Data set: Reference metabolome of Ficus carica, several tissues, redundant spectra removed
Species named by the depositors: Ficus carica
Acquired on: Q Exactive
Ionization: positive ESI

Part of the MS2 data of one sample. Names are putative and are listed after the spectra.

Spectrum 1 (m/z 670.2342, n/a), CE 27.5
261.1129|293 <C15H17O4+>; 243.1019|1000 <C15H15O3+>; 231.0500|139 <C9H11O7+>; 228.0779|40; 225.0912|125 <C15H13O2+>; 213.0551|150 <C13H9O3+>; 213.0385|50; 211.0753|51 <C14H11O2+>; 210.0680|40; 183.0808|52 <C13H11O+>; 159.0290|62 <C6H7O5+>; 145.0499|158 <C6H9O4+>; 127.0394|431 <C6H7O3+>; 109.0288|402 <C6H5O2+>; 105.0189|109 <C3H5O4+>; 99.0446|101 <C5H7O2+>; 97.0290|237 <C5H5O2+>; 87.0083|159 <C3H3O3+>; 85.0291|207 <C4H5O2+>; 81.0342|162 <C5H5O+>; 69.0344|89 <C4H5O+>; 53.0395|110 <C4H5+>
Spectrum 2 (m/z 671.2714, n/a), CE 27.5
671.2705|220 <C36H39N4O9+ (precursor)>; 654.2449|442 <C36H36N3O9+ loss of NH3>; 653.2617|340 <C36H37N4O8+ loss of H2O>; 639.2441|427 <C35H35N4O8+ loss of CH4O>; 622.2189|1000 <C35H32N3O8+ loss of CH7NO>; 621.2350|761 <C35H33N4O7+ loss of CH6O2>; 611.2482|64; 610.2524|60; 607.2168|174; 603.2267|98 <C35H31N4O6+ loss of CH8O3>; 590.1915|204 <C34H28N3O7+ loss of C2H11NO2>; 589.2082|123 <C34H29N4O6+ loss of C2H10O3>; 578.2294|198 <C34H32N3O6+ loss of C2H7NO3>; 577.2444|110; 572.1831|136 <C34H26N3O6+ loss of C2H13NO3>; 546.2065|102; 464.1991|69; 446.1893|60; 264.1264|70; 238.1468|63; 237.1382|57 <C16H17N2+>; 225.1386|62 <C15H17N2+>
Spectrum 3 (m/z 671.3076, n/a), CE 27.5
671.3072|1000 <C37H43N4O8+ (precursor)>; 653.3022|20; 639.2821|131 <C36H39N4O7+ loss of CH4O>; 611.2836|26; 589.2446|62 <C35H33N4O5+ loss of C2H10O3>; 579.2540|21; 561.2485|31 <C33H37O8+>; 545.2578|35 <C36H35NO4+•>; 540.2736|84; 538.2560|23 <C29H36N3O7+>; 533.2559|30; 525.2502|36 <C31H33N4O4+>; 512.2787|37; 507.2421|28 <C33H33NO4+•>; 503.2026|26; 502.2396|36 <C34H32NO3+>; 497.2563|48 <C30H33N4O3+>; 477.2335|24 <C35H29N2+>; 469.2605|28; 453.2288|86; 445.2049|25 <C31H27NO2+•>; 438.2043|32
Spectrum 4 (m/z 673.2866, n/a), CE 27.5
673.2875|906 <C36H41N4O9+ (precursor)>; 655.2758|229 <C36H39N4O8+ loss of H2O>; 637.2617|116; 631.2753|117; 629.2976|921 <C35H41N4O7+ loss of CO2>; 613.2640|117; 612.2578|151 <C34H36N4O7+•>; 611.2869|181 <C35H39N4O6+ loss of CH2O3>; 609.2709|575 <C35H37N4O6+ loss of CH2O2 + H2O>; 595.2552|1000 <C34H35N4O6+ loss of C2H6O3>; 594.2479|230; 569.2772|178; 480.2173|109 <C31H30NO4+>; 423.2192|101 <C27H27N4O+>; 239.1543|119 <C16H19N2+>; 238.1467|120 <C16H18N2+•>; 237.1384|134 <C16H17N2+>; 225.1380|123; 159.0917|101 <C10H11N2+>; 81.0705|99 <C6H9+>; 79.0549|102 <C6H7+>; 67.0549|119 <C5H7+>
Spectrum 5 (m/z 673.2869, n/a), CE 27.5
673.2861|216 <C36H41N4O9+ (precursor)>; 641.2606|1000 <C35H37N4O8+ loss of CH4O>; 623.2493|77 <C35H35N4O7+ loss of CH6O2>; 613.2656|470 <C34H37N4O7+ loss of C2H4O2>; 581.2397|173 <C33H33N4O6+ loss of C3H8O3>; 549.2164|84; 539.2313|77; 521.2184|55; 507.2022|80; 492.2147|344 <C27H30N3O6+>; 460.1894|46; 451.1774|68; 432.1939|82; 404.1977|215 <C24H26N3O3+>; 400.1663|52 <C24H22N3O3+>; 389.1761|61; 388.1649|42; 374.1510|85 <C22H20N3O3+>; 253.1338|302 <C16H17N2O+>; 239.1175|58 <C15H15N2O+>; 225.1394|53 <C15H17N2+>; 225.1030|57 <C14H13N2O+>
Spectrum 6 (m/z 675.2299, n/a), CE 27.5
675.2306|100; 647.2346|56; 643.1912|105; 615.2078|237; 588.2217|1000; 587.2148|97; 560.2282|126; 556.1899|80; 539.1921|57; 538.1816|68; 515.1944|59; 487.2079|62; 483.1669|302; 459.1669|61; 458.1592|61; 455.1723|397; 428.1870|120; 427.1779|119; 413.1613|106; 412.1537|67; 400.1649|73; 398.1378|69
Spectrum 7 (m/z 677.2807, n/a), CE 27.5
677.2826|324 <C35H41N4O10+ (precursor)>; 659.2740|113 <C35H39N4O9+ loss of H2O>; 645.2564|421 <C34H37N4O9+ loss of CH4O>; 627.2451|124 <C34H35N4O8+ loss of CH6O2>; 617.2606|242 <C33H37N4O8+ loss of C2H4O2>; 601.2661|136 <C33H37N4O7+ loss of C2H4O3>; 514.2201|93 <C26H32N3O8+>; 482.1928|237 <C25H28N3O7+>; 480.1769|142 <C25H26N3O7+>; 373.1397|552 <C19H21N2O6+>; 341.1133|434 <C18H17N2O5+>; 323.1021|85; 313.1182|498 <C17H17N2O4+>; 297.1231|123 <C17H17N2O3+>; 295.1078|95 <C17H15N2O3+>; 267.1128|133 <C16H15N2O2+>; 253.0978|88 <C15H13N2O2+>; 211.0864|83 <C13H11N2O+>; 209.0814|91 <C11H13O4+>; 164.0707|156 <C9H10NO2+>; 136.0759|1000 <C8H10NO+>; 108.0813|678 <C7H10N+>
Spectrum 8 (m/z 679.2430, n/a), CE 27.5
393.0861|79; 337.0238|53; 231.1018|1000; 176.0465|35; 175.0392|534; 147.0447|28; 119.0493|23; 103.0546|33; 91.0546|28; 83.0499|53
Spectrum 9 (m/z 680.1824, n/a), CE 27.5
501.1028|21; 483.0927|266 <C24H19O11+>; 367.0815|20; 349.0719|39; 317.0565|51; 316.0537|55; 315.0500|300 <C16H11O7+>; 211.0388|33; 205.0497|32; 187.0392|669 <C11H7O3+>; 163.0391|1000 <C9H7O3+>; 159.0446|33; 145.0285|102 <C9H5O2+>; 143.0493|98 <C10H7O+>; 137.0237|28; 135.0442|137 <C8H7O2+>; 131.0494|125 <C9H7O+>; 117.0339|59 <C8H5O+>; 115.0546|125 <C9H7+>; 107.0496|42 <C7H7O+>; 89.0391|45 <C7H5+>; 70.0659|37
Spectrum 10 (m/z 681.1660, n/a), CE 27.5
287.0552|1000 <C15H11O6+>; 163.0393|22; 153.0184|50 <C7H5O4+>; 85.0291|28
Spectrum 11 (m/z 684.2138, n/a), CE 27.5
477.1031|126 <C22H21O12+>; 316.0535|20; 315.0497|1000 <C16H11O7+>; 165.0185|26; 137.0234|40 <C7H5O3+>
Spectrum 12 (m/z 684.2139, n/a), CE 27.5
477.1031|122 <C22H21O12+>; 316.0529|22; 315.0498|1000 <C16H11O7+>; 165.0184|25; 137.0235|40 <C7H5O3+>
Spectrum 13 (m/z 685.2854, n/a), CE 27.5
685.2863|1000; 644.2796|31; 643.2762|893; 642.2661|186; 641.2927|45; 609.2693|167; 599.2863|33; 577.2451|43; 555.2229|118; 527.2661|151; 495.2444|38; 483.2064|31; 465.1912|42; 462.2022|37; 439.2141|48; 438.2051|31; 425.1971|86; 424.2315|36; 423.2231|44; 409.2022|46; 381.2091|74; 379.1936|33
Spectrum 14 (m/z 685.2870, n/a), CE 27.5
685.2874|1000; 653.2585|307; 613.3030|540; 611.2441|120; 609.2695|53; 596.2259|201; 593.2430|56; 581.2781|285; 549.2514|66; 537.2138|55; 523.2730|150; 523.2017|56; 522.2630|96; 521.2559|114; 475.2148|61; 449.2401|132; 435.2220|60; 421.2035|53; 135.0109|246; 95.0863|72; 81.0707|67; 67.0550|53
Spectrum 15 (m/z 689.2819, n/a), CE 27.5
671.2737|168 <C36H39N4O9+ loss of H2O>; 657.2536|94; 640.2466|46; 639.2446|1000 <C35H35N4O8+ loss of CH6O2>; 629.2595|43; 607.2415|59 <C31H35N4O9+ loss of C5H6O>; 597.2316|42; 579.2244|100; 449.1997|34; 327.0975|94 <C17H15N2O5+>; 325.1551|62 <C19H21N2O3+>; 266.1416|42; 265.1335|70 <C17H17N2O+>; 239.0821|42 <C14H11N2O2+>; 238.1466|72; 237.1388|170 <C16H17N2+>; 237.1023|36; 225.1387|63 <C15H17N2+>; 224.1308|81; 223.1237|87 <C15H15N2+>; 222.1138|40 <C12H16NO3+>; 209.1076|83 <C14H13N2+>
Spectrum 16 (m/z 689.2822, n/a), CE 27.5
671.2709|113 <C36H39N4O9+ loss of H2O>; 640.2479|46; 639.2456|1000 <C35H35N4O8+ loss of CH6O2>; 611.2388|32; 579.2254|112; 552.2358|34; 551.2274|31; 537.2138|41; 327.0985|83 <C17H15N2O5+>; 325.1553|54 <C19H21N2O3+>; 285.0882|32; 266.1419|36; 265.1339|71 <C17H17N2O+>; 239.1552|32; 239.0816|49 <C14H11N2O2+>; 238.1463|62; 237.1389|148 <C16H17N2+>; 225.1386|48 <C15H17N2+>; 224.1310|62; 223.1230|70 <C15H15N2+>; 222.1134|36; 209.1066|71
Spectrum 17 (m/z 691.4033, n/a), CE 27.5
503.2867|187 <C26H39N4O6+>; 475.2920|73; 390.2025|396 <C20H28N3O5+>; 356.2188|20; 302.2069|22; 277.1185|401 <C14H17N2O4+>; 249.1237|332 <C13H17N2O3+>; 227.1755|86 <C12H23N2O2+>; 215.1396|23; 199.1806|101 <C11H23N2O+>; 189.1234|34; 186.0916|64 <C12H12NO+>; 120.0811|1000 <C8H10N+>; 103.0545|26; 102.0555|102 <C4H8NO2+>; 86.0971|668 <C5H12N+>; 84.0451|51 <C4H6NO+>; 70.0660|23; 69.0707|56 <C5H9+>
Spectrum 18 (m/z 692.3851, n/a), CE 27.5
495.2958|751 <C27H43O8+>; 477.2845|144; 285.1698|1000 <C15H25O5+>; 267.1593|894 <C15H23O4+>; 229.1426|76; 165.1277|294 <C11H17O+>; 147.1170|691 <C11H15+>; 123.1172|294 <C9H15+>; 121.1015|179 <C9H13+>; 119.0859|268 <C9H11+>; 107.0861|117 <C8H11+>; 105.0704|318 <C8H9+>; 95.0861|164 <C7H11+>; 93.0705|104 <C7H9+>; 91.0549|202 <C7H7+>; 83.0864|82 <C6H11+>; 81.0706|743 <C6H9+>; 79.0550|139 <C6H7+>; 69.0708|116 <C5H9+>; 67.0551|216 <C5H7+>; 57.0345|62 <C3H5O+>; 55.0551|76 <C4H7+>
Spectrum 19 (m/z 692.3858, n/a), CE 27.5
513.3063|249 <C27H45O9+>; 495.2957|623 <C27H43O8+>; 423.2737|291 <C24H39O6+>; 301.1650|193 <C15H25O6+>; 269.1751|567 <C15H25O4+>; 229.1438|533 <C12H21O4+>; 195.1380|154 <C12H19O2+>; 173.1174|158 <C9H17O3+>; 109.1017|545 <C8H13+>; 107.0860|299 <C8H11+>; 97.1019|153 <C7H13+>; 95.0861|225 <C7H11+>; 93.0705|509 <C7H9+>; 91.0549|297 <C7H7+>; 85.0292|207 <C4H5O2+>; 83.0862|213 <C6H11+>; 81.0706|700 <C6H9+>; 79.0550|432 <C6H7+>; 69.0707|207 <C5H9+>; 67.0551|1000 <C5H7+>; 57.0343|212 <C3H5O+>; 55.0552|369 <C4H7+>
Spectrum 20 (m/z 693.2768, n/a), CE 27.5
675.2670|193 <C35H39N4O10+ loss of H2O>; 647.2722|124 <C34H39N4O9+ loss of CH2O2>; 643.2401|329 <C34H35N4O9+ loss of CH6O2>; 625.2291|183 <C34H33N4O8+ loss of CH8O3>; 615.2437|135 <C30H37N3O11+•>; 512.2015|89; 511.1955|129 <C26H29N3O8+•>; 480.1773|140 <C25H26N3O7+>; 478.1620|115 <C25H24N3O7+>; 389.1348|166 <C19H21N2O7+>; 371.1237|156 <C19H19N2O6+>; 339.0977|647 <C18H15N2O5+>; 321.0871|136 <C18H13N2O4+>; 311.1024|108 <C17H15N2O4+>; 295.1079|137 <C17H15N2O3+>; 293.0921|201 <C17H13N2O3+>; 265.0973|162 <C16H13N2O2+>; 237.1022|90 <C15H13N2O+>; 164.0707|142 <C9H10NO2+>; 138.0550|88 <C7H8NO2+>; 136.0759|1000 <C8H10NO+>; 108.0812|788 <C7H10N+>
Spectrum 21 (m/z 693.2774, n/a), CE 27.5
693.2770|136 <C35H41N4O11+ (precursor)>; 665.2814|155 <C34H41N4O10+ loss of CO>; 661.2496|86 <C34H37N4O10+ loss of CH4O>; 633.2554|95 <C33H37N4O9+ loss of C2H4O2>; 530.2132|186 <C26H32N3O9+>; 512.2034|335 <C26H30N3O8+>; 480.1773|254 <C25H26N3O7+>; 452.1821|85 <C24H26N3O6+>; 375.1183|163; 373.1386|100 <C16H23NO9+•>; 323.1243|397 <C15H19N2O6+>; 315.0967|98; 291.0974|173 <C14H15N2O5+>; 263.1024|162 <C13H15N2O4+>; 208.0968|151 <C11H14NO3+>; 206.0811|95 <C11H12NO3+>; 190.0866|85 <C11H12NO2+>; 164.0707|166 <C9H10NO2+>; 138.0913|85 <C8H12NO+>; 136.0759|1000 <C8H10NO+>; 108.0813|920 <C7H10N+>; 70.0659|102 <C4H8N+>
Spectrum 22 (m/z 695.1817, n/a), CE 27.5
549.1240|299 <C25H25O14+>; 531.1133|370 <C25H23O13+>; 513.1031|441 <C25H21O12+>; 409.0920|395 <C22H17O8+>; 391.0817|81 <C22H15O7+>; 367.0813|403 <C20H15O7+>; 363.0860|86 <C21H15O6+>; 353.1020|245 <C20H17O6+>; 343.0813|1000 <C18H15O7+>; 339.0860|181 <C19H15O6+>; 338.0780|93; 328.0577|186 <C17H12O7+•>; 325.0715|117 <C18H13O6+>; 324.0624|112 <C18H12O6+•>; 314.0775|74; 313.0705|452 <C17H13O6+>; 300.0626|80; 298.0472|84; 296.0684|68; 282.0518|54; 85.0291|288 <C4H5O2+>; 71.0499|220 <C4H7O+>
Spectrum 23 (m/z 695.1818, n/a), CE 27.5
302.0743|23; 301.0706|1000 <C16H13O6+>; 286.0472|326 <C15H10O6+•>; 258.0524|134 <C14H10O5+•>; 85.0291|35; 71.0499|22
Spectrum 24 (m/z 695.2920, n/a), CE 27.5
677.2809|348 <C35H41N4O10+ loss of H2O>; 659.2707|135 <C35H39N4O9+ loss of 2 H2O>; 645.2560|520 <C34H37N4O9+ loss of CH6O2>; 627.2452|132 <C34H35N4O8+ loss of CH8O3>; 617.2609|276 <C33H37N4O8+ loss of C2H6O3>; 601.2654|115; 482.1928|201 <C25H28N3O7+>; 480.1780|146 <C25H26N3O7+>; 373.1394|568 <C19H21N2O6+>; 341.1131|476 <C18H17N2O5+>; 313.1180|518 <C17H17N2O4+>; 301.0699|70; 297.1226|150; 295.1075|96 <C17H15N2O3+>; 267.1130|175 <C16H15N2O2+>; 253.0974|85 <C15H13N2O2+>; 239.1168|104; 225.1019|79 <C14H13N2O+>; 164.0709|170 <C9H10NO2+>; 140.0706|69 <C7H10NO2+>; 136.0758|1000 <C8H10NO+>; 108.0812|661 <C7H10N+>
Spectrum 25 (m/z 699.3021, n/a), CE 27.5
699.3055|36 <C38H43N4O9+ (precursor)>; 667.2762|174 <C37H39N4O8+ loss of CH4O>; 649.2675|249 <C37H37N4O7+ loss of CH6O2>; 636.2489|59; 635.2508|1000 <C36H35N4O7+ loss of C2H8O2>; 617.2386|55; 607.2548|44 <C35H35N4O6+ loss of C3H8O3>; 586.2234|32; 575.2292|103 <C33H35O9+>; 547.2330|26; 527.2047|30; 517.2255|29; 516.2169|91 <C34H30NO4+>; 515.2095|86; 505.2268|23; 501.1907|68 <C30H29O7+>; 499.2123|59 <C31H31O6+>; 487.2141|35; 473.2001|39; 472.1903|26; 458.1710|27; 209.1089|24

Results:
1 (670.2342): Likely formula C30H36O16 ([M+NH4]+, ion C30H40NO16+).
2 (671.2714): Likely formula C36H38N4O9 ([M+H]+, ion C36H39N4O9+). Likely class: Tetrapyrroles and derivatives. Confidence 0.83.
3 (671.3076): Likely formula C37H42N4O8 ([M+H]+, ion C37H43N4O8+). Likely class: Tetrapyrroles and derivatives. Confidence 0.93.
Possible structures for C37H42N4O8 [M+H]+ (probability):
- CCC1c2cc3[nH]c(c(C(=O)C(=O)OC)c4nc(cc5[nH]c(cc(n2)C1C)c(C(C)=O)c5C)C(C)C4CCC(=O)OC)c(C(=O)OC)c3C, p=0.10
- none of these, p=0.90
4 (673.2866): Likely formula C36H40N4O9 ([M+H]+, ion C36H41N4O9+). Likely class: Tetrapyrroles and derivatives. Confidence 0.93.
5 (673.2869): Likely formula C36H40N4O9 ([M+H]+, ion C36H41N4O9+). Likely class: Tetrapyrroles and derivatives. Confidence 0.97.
6 (675.2299): Not annotated.
7 (677.2807): Likely formula C35H40N4O10 ([M+H]+, ion C35H41N4O10+). Likely class: Tetrapyrroles and derivatives. Confidence 0.99.
8 (679.2430): No confident match or formula.
9 (680.1824): Ion formula probably C30H34NO17+. Confidence 0.57.
10 (681.1660): The ion is C30H33O18+. Likely class: Flavonoids. Confidence 1.00.
11 (684.2138): Ion formula probably C30H38NO17+. Likely class: Flavonoids.
12 (684.2139): Ion formula probably C30H38NO17+. Likely class: Flavonoids.
13 (685.2854): Unassigned.
14 (685.2870): Not annotated.
15 (689.2819): Likely formula C36H40N4O10 ([M+H]+, ion C36H41N4O10+). Likely class: Tetrapyrroles and derivatives. Confidence 0.93.
16 (689.2822): Likely formula C36H40N4O10 ([M+H]+, ion C36H41N4O10+). Likely class: Tetrapyrroles and derivatives. Confidence 0.93.
17 (691.4033): Likely formula C34H54N6O9 ([M+H]+, ion C34H55N6O9+). Confidence 0.99.
18 (692.3851): Likely formula C33H54O14 ([M+NH4]+, ion C33H58NO14+). Confidence 0.98.
19 (692.3858): Likely formula C33H54O14 ([M+NH4]+, ion C33H58NO14+).
20 (693.2768): Likely formula C35H40N4O11 ([M+H]+, ion C35H41N4O11+). Likely class: Tetrapyrroles and derivatives.
21 (693.2774): Likely formula C35H40N4O11 ([M+H]+, ion C35H41N4O11+). Confidence 0.97.
22 (695.1817): Likely formula C31H34O18 ([M+H]+, ion C31H35O18+).
23 (695.1818): The ion is C31H35O18+. Likely class: Flavonoids.
24 (695.2920): Likely formula C35H42N4O11 ([M+H]+, ion C35H43N4O11+). Likely class: Tetrapyrroles and derivatives. Confidence 0.99.
25 (699.3021): Likely formula C38H42N4O9 ([M+H]+, ion C38H43N4O9+). Likely class: Tetrapyrroles and derivatives. Confidence 0.92.
Possible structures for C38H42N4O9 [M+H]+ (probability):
- COC(=O)CCC1=C(CC(=O)OC)c2cc3[nH]c(cc4nc(cc5[nH]c(cc1n2)c(CCC(=O)OC)c5CC(=O)OC)C(C)(C)C4=O)c(C)c3C, p=0.09
- COC(=O)CCC1=C(CC(=O)OC)c2cc3[nH]c(cc4nc(cc5[nH]c(cc1n2)c(CCC(=O)OC)c5CC(=O)OC)C(=O)C4(C)C)c(C)c3C, p=0.05
- CCc1c(C)c2cc3[nH]c(cc4nc(c(C(=O)C(=O)OC)c5nc(cc1[nH]2)C(C)=C5C(=O)OC)C(CCC(=O)OC)C4C)c(C)c3CC(=O)OC (in silico), p=0.05
- CCc1c(C)c2cc3[nH]c(cc4nc(c(C(C(=O)OC)C(=O)OC)c5nc(cc1[nH]2)C(C)=C5C(=O)OC)C(CCC(=O)OC)C4C)c(C)c3C=O (in silico), p=0.04
- none of these, p=0.77
